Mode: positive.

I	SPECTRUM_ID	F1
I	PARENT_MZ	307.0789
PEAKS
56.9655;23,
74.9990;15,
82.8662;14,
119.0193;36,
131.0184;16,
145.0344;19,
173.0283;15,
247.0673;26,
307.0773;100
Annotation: No confident match or formula. Collision energy 27.5.

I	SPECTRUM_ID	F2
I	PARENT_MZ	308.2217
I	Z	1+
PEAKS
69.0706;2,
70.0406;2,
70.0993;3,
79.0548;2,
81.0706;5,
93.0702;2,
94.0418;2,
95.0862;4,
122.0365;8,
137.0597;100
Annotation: [M+H]+ of Dihydrocapsaicin (C18H29NO3); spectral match. COc1cc(CNC(=O)CCCCCCC(C)C)ccc1O The isomer n-vanillyldecanamide (CCCCCCCCCC(=O)NCc1ccc(O)c(OC)c1) fits about as well. Compound class: Benzenoids / Phenols. Collision energy 27.5.
Peak assignments: 137.0597: C8H9O2+; 81.0706: C6H9+; 79.0548: C6H7+; 69.0706: C5H9+

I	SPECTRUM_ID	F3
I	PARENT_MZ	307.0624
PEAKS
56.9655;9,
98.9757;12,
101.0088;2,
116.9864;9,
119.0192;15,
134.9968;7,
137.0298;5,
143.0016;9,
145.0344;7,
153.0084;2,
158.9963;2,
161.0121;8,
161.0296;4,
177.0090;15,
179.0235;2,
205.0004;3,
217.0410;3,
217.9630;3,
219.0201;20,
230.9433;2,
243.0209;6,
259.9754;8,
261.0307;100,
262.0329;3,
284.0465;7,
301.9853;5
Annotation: No confident match or formula. Collision energy 27.5.

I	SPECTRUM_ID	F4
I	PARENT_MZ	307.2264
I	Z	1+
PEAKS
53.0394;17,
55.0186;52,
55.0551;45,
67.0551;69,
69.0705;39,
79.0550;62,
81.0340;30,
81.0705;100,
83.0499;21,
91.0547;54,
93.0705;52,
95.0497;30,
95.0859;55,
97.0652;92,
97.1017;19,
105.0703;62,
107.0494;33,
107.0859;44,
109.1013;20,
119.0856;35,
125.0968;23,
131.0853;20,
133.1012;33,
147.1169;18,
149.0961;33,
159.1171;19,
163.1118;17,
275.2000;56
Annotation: Ion formula C19H31O3+; adduct and structure open. Estimated probability 1.00. Collision energy 27.5.
Peak assignments: 275.2000: C18H27O2+ (loss of CH4O); 163.1118: C11H15O+; 159.1171: C12H15+; 149.0961: C10H13O+; 147.1169: C11H15+; 133.1012: C10H13+; 131.0853: C10H11+; 125.0968: C8H13O+; 119.0856: C9H11+; 109.1013: C8H13+; 107.0859: C8H11+; 107.0494: C7H7O+; 105.0703: C8H9+; 97.1017: C7H13+; 97.0652: C6H9O+; 95.0859: C7H11+; 95.0497: C6H7O+; 93.0705: C7H9+; 91.0547: C7H7+; 83.0499: C5H7O+; 81.0705: C6H9+; 81.0340: C5H5O+; 79.0550: C6H7+; 69.0705: C5H9+; 67.0551: C5H7+; 55.0551: C4H7+; 55.0186: C3H3O+; 53.0394: C4H5+
Possible structures for C19H30O3 [M+H]+ (probability): CCC=CCC1C(=O)C=CC1CCCCCCCC(=O)OC (10%); none of these (90%)

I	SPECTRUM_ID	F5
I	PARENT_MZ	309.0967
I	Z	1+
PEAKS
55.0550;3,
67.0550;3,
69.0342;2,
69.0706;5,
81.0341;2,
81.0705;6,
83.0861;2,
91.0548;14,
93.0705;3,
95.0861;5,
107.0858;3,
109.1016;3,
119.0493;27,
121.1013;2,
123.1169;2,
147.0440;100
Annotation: Ion formula C15H17O7+; adduct and structure open. Likely class: Cinnamic acids and derivatives. Estimated probability 1.00. Collision energy 27.5.
Peak assignments: 147.0440: C9H7O2+; 119.0493: C8H7O+; 95.0861: C7H11+; 91.0548: C7H7+; 81.0705: C6H9+; 69.0706: C5H9+

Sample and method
Organism listed for the study: Triadica sebifera
MS platform: Q Exactive
Title: Reference metabolome of Triadica sebifera, several tissues, redundant spectra removed
